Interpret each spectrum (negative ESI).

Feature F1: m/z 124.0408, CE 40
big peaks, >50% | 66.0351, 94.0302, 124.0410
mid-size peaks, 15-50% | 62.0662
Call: C6H6NO2-; most likely C6H7NO2 as [M-H]-. No structure assigned. It comes off at 376 s.
Assigned peaks: 124.0410: C6H6NO2- precursor | 94.0302: C5H4NO- (loss of CH2O) | 66.0351: C4H4N- (loss of C2H2O2)
Ranked candidates for C6H7NO2 [M-H]-: 5-(hydroxymethyl)-1H-pyrrole-2-carbaldehyde, O=Cc1ccc(CO)[nH]1 0.24 | 4-(hydroxymethyl)-1H-pyrrole-2-carbaldehyde, O=Cc1cc(CO)c[nH]1 0.13 | 3-(hydroxymethyl)-1H-pyrrole-2-carbaldehyde, O=Cc1[nH]ccc1CO 0.09 | none of these 0.54

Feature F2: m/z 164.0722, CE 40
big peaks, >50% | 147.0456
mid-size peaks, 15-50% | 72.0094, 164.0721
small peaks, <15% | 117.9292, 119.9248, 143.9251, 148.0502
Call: [M-H]- of C9H11NO2: Phenylalanine, NC(Cc1ccccc1)C(=O)O. Likely class: Carboxylic acids and derivatives. It comes off at 274 s.
Assigned peaks: 164.0721: C9H10NO2- precursor | 147.0456: C9H7O2- (loss of NH3) | 72.0094: C2H2NO2- (loss of C7H8)
Ranked candidates for C9H11NO2 [M-H]-: Phenylalanine, NC(Cc1ccccc1)C(=O)O 0.95 | none of these 0.05

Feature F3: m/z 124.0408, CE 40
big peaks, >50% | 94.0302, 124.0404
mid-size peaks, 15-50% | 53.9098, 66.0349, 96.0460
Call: C6H6NO2-; most likely C6H7NO2 as [M-H]-. No structure assigned. Likely class: Organooxygen compounds. It comes off at 387 s.
Assigned peaks: 124.0404: C6H6NO2- precursor | 96.0460: C5H6NO- (loss of CO) | 94.0302: C5H4NO- (loss of CH2O) | 66.0349: C4H4N- (loss of C2H2O2)
Ranked candidates for C6H7NO2 [M-H]-: 5-(hydroxymethyl)-1H-pyrrole-2-carbaldehyde, O=Cc1ccc(CO)[nH]1 0.24 | 4-(hydroxymethyl)-1H-pyrrole-2-carbaldehyde, O=Cc1cc(CO)c[nH]1 0.13 | 3-(hydroxymethyl)-1H-pyrrole-2-carbaldehyde, O=Cc1[nH]ccc1CO 0.09 | none of these 0.54

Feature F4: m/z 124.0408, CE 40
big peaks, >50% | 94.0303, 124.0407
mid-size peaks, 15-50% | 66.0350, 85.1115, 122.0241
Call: C6H6NO2-; most likely C6H7NO2 as [M-H]-. No structure assigned. It comes off at 294 s.
Assigned peaks: 124.0407: C6H6NO2- precursor | 94.0303: C5H4NO- (loss of CH2O) | 66.0350: C4H4N- (loss of C2H2O2)

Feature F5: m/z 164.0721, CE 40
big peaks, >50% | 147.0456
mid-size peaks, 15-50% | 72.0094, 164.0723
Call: [M-H]- of C9H11NO2: Phenylalanine, NC(Cc1ccccc1)C(=O)O. Likely class: Carboxylic acids and derivatives. It comes off at 294 s.
Assigned peaks: 164.0723: C9H10NO2- precursor | 147.0456: C9H7O2- (loss of NH3) | 72.0094: C2H2NO2- (loss of C7H8)
Ranked candidates for C9H11NO2 [M-H]-: Phenylalanine, NC(Cc1ccccc1)C(=O)O 0.97 | none of these 0.03

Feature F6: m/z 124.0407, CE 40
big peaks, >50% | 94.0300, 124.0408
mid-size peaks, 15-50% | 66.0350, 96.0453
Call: C6H6NO2-; most likely C6H7NO2 as [M-H]-. No structure assigned. Likely class: Organooxygen compounds. It comes off at 417 s.
Assigned peaks: 124.0408: C6H6NO2- precursor | 96.0453: C5H6NO- (loss of CO) | 94.0300: C5H4NO- (loss of CH2O) | 66.0350: C4H4N- (loss of C2H2O2)
Ranked candidates for C6H7NO2 [M-H]-: 5-(hydroxymethyl)-1H-pyrrole-2-carbaldehyde, O=Cc1ccc(CO)[nH]1 0.24 | 4-(hydroxymethyl)-1H-pyrrole-2-carbaldehyde, O=Cc1cc(CO)c[nH]1 0.13 | 3-(hydroxymethyl)-1H-pyrrole-2-carbaldehyde, O=Cc1[nH]ccc1CO 0.09 | none of these 0.54

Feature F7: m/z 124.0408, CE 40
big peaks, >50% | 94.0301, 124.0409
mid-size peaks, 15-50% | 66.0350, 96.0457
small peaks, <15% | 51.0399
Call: C6H6NO2-; most likely C6H7NO2 as [M-H]-. No structure assigned. Likely class: Organooxygen compounds. It comes off at 305 s.
Assigned peaks: 124.0409: C6H6NO2- precursor | 96.0457: C5H6NO- (loss of CO) | 94.0301: C5H4NO- (loss of CH2O) | 66.0350: C4H4N- (loss of C2H2O2)
Ranked candidates for C6H7NO2 [M-H]-: 5-(hydroxymethyl)-1H-pyrrole-2-carbaldehyde, O=Cc1ccc(CO)[nH]1 0.24 | 4-(hydroxymethyl)-1H-pyrrole-2-carbaldehyde, O=Cc1cc(CO)c[nH]1 0.13 | 3-(hydroxymethyl)-1H-pyrrole-2-carbaldehyde, O=Cc1[nH]ccc1CO 0.09 | none of these 0.54

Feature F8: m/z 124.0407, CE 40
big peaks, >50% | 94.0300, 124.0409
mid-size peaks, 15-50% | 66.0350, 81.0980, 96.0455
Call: C6H6NO2-; most likely C6H7NO2 as [M-H]-. No structure assigned. It comes off at 335 s.
Assigned peaks: 124.0409: C6H6NO2- precursor | 96.0455: C5H6NO- (loss of CO) | 94.0300: C5H4NO- (loss of CH2O) | 66.0350: C4H4N- (loss of C2H2O2)
Ranked candidates for C6H7NO2 [M-H]-: 5-(hydroxymethyl)-1H-pyrrole-2-carbaldehyde, O=Cc1ccc(CO)[nH]1 0.24 | 4-(hydroxymethyl)-1H-pyrrole-2-carbaldehyde, O=Cc1cc(CO)c[nH]1 0.13 | 3-(hydroxymethyl)-1H-pyrrole-2-carbaldehyde, O=Cc1[nH]ccc1CO 0.09 | none of these 0.54

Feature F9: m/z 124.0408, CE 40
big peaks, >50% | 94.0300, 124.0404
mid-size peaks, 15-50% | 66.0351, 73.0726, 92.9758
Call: C6H6NO2-; most likely C6H7NO2 as [M-H]-. No structure assigned. It comes off at 366 s.
Assigned peaks: 124.0404: C6H6NO2- precursor | 94.0300: C5H4NO- (loss of CH2O) | 66.0351: C4H4N- (loss of C2H2O2)
Ranked candidates for C6H7NO2 [M-H]-: 5-(hydroxymethyl)-1H-pyrrole-2-carbaldehyde, O=Cc1ccc(CO)[nH]1 0.12 | 3-Hydroxypyridine-2-methanol, OCc1ncccc1O 0.04 | none of these 0.84

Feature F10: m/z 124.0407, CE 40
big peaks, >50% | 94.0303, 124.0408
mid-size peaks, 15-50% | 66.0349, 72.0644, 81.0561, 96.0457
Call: C6H6NO2-; most likely C6H7NO2 as [M-H]-. No structure assigned. It comes off at 284 s.
Assigned peaks: 124.0408: C6H6NO2- precursor | 96.0457: C5H6NO- (loss of CO) | 94.0303: C5H4NO- (loss of CH2O) | 66.0349: C4H4N- (loss of C2H2O2)
Ranked candidates for C6H7NO2 [M-H]-: 4-(hydroxymethyl)-1H-pyrrole-2-carbaldehyde, O=Cc1cc(CO)c[nH]1 0.05 | 3-Hydroxypyridine-2-methanol, OCc1ncccc1O 0.04 | 6-(hydroxymethyl)pyridin-3-ol, OCc1ccc(O)cn1 0.03 | 2-hydroxy-1-(1H-pyrrol-2-yl)ethanone, O=C(CO)c1ccc[nH]1 (in silico) 0.03 | none of these 0.85

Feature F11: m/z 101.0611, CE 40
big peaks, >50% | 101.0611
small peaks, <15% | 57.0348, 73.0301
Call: C5H9O2-; most likely C5H10O2 as [M-H]-. No structure assigned. It comes off at 332 s.
Assigned peaks: 101.0611: C5H9O2- precursor | 73.0301: C3H5O2- (loss of C2H4) | 57.0348: C3H5O- (loss of C2H4O)
Ranked candidates for C5H10O2 [M-H]-: isovalerate, CC(C)CC(=O)O 0.08 | 2-methylbutanoate, CCC(C)C(=O)O 0.08 | Pivalic acid, CC(C)(C)C(=O)O 0.06 | none of these 0.78

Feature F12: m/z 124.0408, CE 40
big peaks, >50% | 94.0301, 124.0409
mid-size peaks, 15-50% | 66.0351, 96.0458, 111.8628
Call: C6H6NO2-; most likely C6H7NO2 as [M-H]-. No structure assigned. Likely class: Organooxygen compounds. It comes off at 315 s.
Assigned peaks: 124.0409: C6H6NO2- precursor | 96.0458: C5H6NO- (loss of CO) | 94.0301: C5H4NO- (loss of CH2O) | 66.0351: C4H4N- (loss of C2H2O2)
Ranked candidates for C6H7NO2 [M-H]-: 5-(hydroxymethyl)-1H-pyrrole-2-carbaldehyde, O=Cc1ccc(CO)[nH]1 0.24 | 4-(hydroxymethyl)-1H-pyrrole-2-carbaldehyde, O=Cc1cc(CO)c[nH]1 0.13 | 3-(hydroxymethyl)-1H-pyrrole-2-carbaldehyde, O=Cc1[nH]ccc1CO 0.09 | none of these 0.54

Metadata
Sample origin: Mus musculus
MS platform: Thermo Q Exactive HF hybrid Orbitrap
Sample metadata: genotype: FMR1 knockout; material: anterior cingulate cortex; chromatography: Reversed phase; Thermo Hypersil GOLD aQ (100 x 2.1mm,1.9um); sample source: Anterior Cingulate Cortex; treatment: KO
Data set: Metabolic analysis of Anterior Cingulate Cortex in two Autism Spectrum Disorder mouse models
